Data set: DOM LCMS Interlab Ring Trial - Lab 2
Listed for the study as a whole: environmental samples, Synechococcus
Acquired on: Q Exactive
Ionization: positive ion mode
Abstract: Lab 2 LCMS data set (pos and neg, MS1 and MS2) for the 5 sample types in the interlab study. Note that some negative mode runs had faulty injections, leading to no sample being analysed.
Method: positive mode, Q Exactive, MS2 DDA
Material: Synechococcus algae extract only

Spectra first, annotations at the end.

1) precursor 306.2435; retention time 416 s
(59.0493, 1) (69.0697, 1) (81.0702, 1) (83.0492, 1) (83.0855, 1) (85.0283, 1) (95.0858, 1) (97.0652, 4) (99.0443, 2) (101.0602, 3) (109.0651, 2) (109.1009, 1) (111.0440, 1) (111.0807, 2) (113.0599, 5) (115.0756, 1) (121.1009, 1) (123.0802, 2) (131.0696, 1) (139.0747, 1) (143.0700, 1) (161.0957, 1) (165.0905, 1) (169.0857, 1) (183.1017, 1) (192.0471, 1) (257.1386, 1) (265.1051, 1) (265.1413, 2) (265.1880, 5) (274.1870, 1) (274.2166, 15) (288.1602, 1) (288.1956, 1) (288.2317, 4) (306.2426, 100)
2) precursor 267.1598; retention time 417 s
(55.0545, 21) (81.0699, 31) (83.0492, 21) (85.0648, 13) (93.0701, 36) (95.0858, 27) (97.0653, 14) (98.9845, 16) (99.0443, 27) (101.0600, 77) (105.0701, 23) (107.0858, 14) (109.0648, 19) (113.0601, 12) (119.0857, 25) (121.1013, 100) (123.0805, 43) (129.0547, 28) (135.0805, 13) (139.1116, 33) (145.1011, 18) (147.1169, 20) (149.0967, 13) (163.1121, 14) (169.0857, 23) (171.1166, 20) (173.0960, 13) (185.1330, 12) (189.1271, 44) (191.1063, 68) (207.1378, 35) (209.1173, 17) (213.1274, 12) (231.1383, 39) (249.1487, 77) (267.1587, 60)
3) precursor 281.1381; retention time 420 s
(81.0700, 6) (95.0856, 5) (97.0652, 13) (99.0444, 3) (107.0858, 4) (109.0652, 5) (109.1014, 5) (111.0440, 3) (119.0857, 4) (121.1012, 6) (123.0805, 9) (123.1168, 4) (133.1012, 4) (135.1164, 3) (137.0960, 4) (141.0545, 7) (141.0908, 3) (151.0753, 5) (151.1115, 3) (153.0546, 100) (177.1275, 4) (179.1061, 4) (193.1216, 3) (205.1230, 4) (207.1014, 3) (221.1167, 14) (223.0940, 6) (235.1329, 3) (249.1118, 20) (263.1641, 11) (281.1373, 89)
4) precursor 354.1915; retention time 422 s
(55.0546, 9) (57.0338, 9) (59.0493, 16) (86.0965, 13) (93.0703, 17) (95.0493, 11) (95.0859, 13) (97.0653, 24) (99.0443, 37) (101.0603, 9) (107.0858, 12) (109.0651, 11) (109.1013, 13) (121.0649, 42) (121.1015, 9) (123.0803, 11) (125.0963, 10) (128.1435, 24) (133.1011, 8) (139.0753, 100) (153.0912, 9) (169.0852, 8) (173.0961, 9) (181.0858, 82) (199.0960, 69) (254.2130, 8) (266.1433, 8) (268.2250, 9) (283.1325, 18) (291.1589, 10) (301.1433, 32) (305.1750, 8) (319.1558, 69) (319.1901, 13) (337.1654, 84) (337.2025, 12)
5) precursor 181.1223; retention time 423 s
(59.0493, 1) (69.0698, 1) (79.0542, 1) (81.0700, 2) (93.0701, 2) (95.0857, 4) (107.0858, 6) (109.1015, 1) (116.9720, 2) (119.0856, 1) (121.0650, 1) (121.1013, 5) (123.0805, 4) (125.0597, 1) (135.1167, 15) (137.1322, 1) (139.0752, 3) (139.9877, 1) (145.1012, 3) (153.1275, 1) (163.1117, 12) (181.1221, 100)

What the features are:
1 (306.2435): The ion is C19H32NO2+.
Peak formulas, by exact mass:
  m/z 306.2426 precursor
  m/z 288.2317 C19H30NO+
  m/z 274.2166 C18H28NO+
  m/z 165.0905 C10H13O2+
  m/z 161.0957 C11H13O+
  m/z 139.0747 C8H11O2+
  m/z 115.0756 C6H11O2+
  m/z 113.0599 C6H9O2+
  m/z 111.0807 C7H11O+
  m/z 111.0440 C6H7O2+
  m/z 109.1009 C8H13+
  m/z 109.0651 C7H9O+
  m/z 101.0602 C5H9O2+
  m/z 99.0443 C5H7O2+
  m/z 97.0652 C6H9O+
  m/z 95.0858 C7H11+
  m/z 85.0283 C4H5O2+
  m/z 83.0855 C6H11+
  m/z 83.0492 C5H7O+
  m/z 81.0702 C6H9+
  m/z 69.0697 C5H9+
  m/z 59.0493 C3H7O+
2 (267.1598): The ion is C15H23O4+.
Peak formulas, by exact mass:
  m/z 267.1587 precursor
  m/z 249.1487 C15H21O3+
  m/z 231.1383 C15H19O2+
  m/z 213.1274 C15H17O+
  m/z 209.1173 C12H17O3+
  m/z 207.1378 C13H19O2+
  m/z 191.1063 C12H15O2+
  m/z 189.1271 C13H17O+
  m/z 185.1330 C14H17+
  m/z 173.0960 C12H13O+
  m/z 171.1166 C13H15+
  m/z 169.0857 C9H13O3+
  m/z 163.1121 C11H15O+
  m/z 149.0967 C10H13O+
  m/z 147.1169 C11H15+
  m/z 145.1011 C11H13+
  m/z 139.1116 C9H15O+
  m/z 135.0805 C9H11O+
  m/z 129.0547 C6H9O3+
  m/z 119.0857 C9H11+
  m/z 113.0601 C6H9O2+
  m/z 109.0648 C7H9O+
  m/z 107.0858 C8H11+
  m/z 105.0701 C8H9+
  m/z 101.0600 C5H9O2+
  m/z 99.0443 C5H7O2+
  m/z 97.0653 C6H9O+
  m/z 95.0858 C7H11+
  m/z 93.0701 C7H9+
  m/z 85.0648 C5H9O+
  m/z 83.0492 C5H7O+
  m/z 81.0699 C6H9+
  m/z 55.0545 C4H7+
3 (281.1381): The ion is C15H21O5+.
Peak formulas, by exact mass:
  m/z 281.1373 precursor
  m/z 249.1118 C14H17O4+
  m/z 221.1167 C13H17O3+
  m/z 177.1275 C12H17O+
  m/z 153.0546 C8H9O3+
  m/z 151.0753 C9H11O2+
  m/z 141.0545 C7H9O3+
  m/z 133.1012 C10H13+
  m/z 109.1014 C8H13+
  m/z 109.0652 C7H9O+
  m/z 97.0652 C6H9O+
  m/z 95.0856 C7H11+
  m/z 81.0700 C6H9+
4 (354.1915): The ion is C18H28NO6+.
Peak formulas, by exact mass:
  m/z 337.1654 C18H25O6+
  m/z 301.1433 C18H21O4+
  m/z 291.1589 C17H23O4+
  m/z 283.1325 C18H19O3+
  m/z 199.0960 C10H15O4+
  m/z 181.0858 C10H13O3+
  m/z 173.0961 C12H13O+
  m/z 169.0852 C9H13O3+
  m/z 153.0912 C9H13O2+
  m/z 139.0753 C8H11O2+
  m/z 133.1011 C10H13+
  m/z 121.0649 C8H9O+
  m/z 109.1013 C8H13+
  m/z 109.0651 C7H9O+
  m/z 107.0858 C8H11+
  m/z 101.0603 C5H9O2+
  m/z 99.0443 C5H7O2+
  m/z 97.0653 C6H9O+
  m/z 95.0859 C7H11+
  m/z 95.0493 C6H7O+
  m/z 93.0703 C7H9+
  m/z 59.0493 C3H7O+
  m/z 57.0338 C3H5O+
  m/z 55.0546 C4H7+
5 (181.1223): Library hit: Dihydroactinidiolide; C11H16O2; [M+H]+; CC1(C)CCCC2(C)OC(=O)C=C12. Belongs to Benzofurans.
Peak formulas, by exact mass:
  m/z 181.1221 precursor
  m/z 163.1117 C11H15O+
  m/z 153.1275 C10H17O+
  m/z 145.1012 C11H13+
  m/z 139.0752 C8H11O2+
  m/z 137.1322 C10H17+
  m/z 135.1167 C10H15+
  m/z 125.0597 C7H9O2+
  m/z 119.0856 C9H11+
  m/z 109.1015 C8H13+
  m/z 107.0858 C8H11+
  m/z 95.0857 C7H11+
  m/z 93.0701 C7H9+
  m/z 81.0700 C6H9+
  m/z 69.0698 C5H9+
  m/z 59.0493 C3H7O+
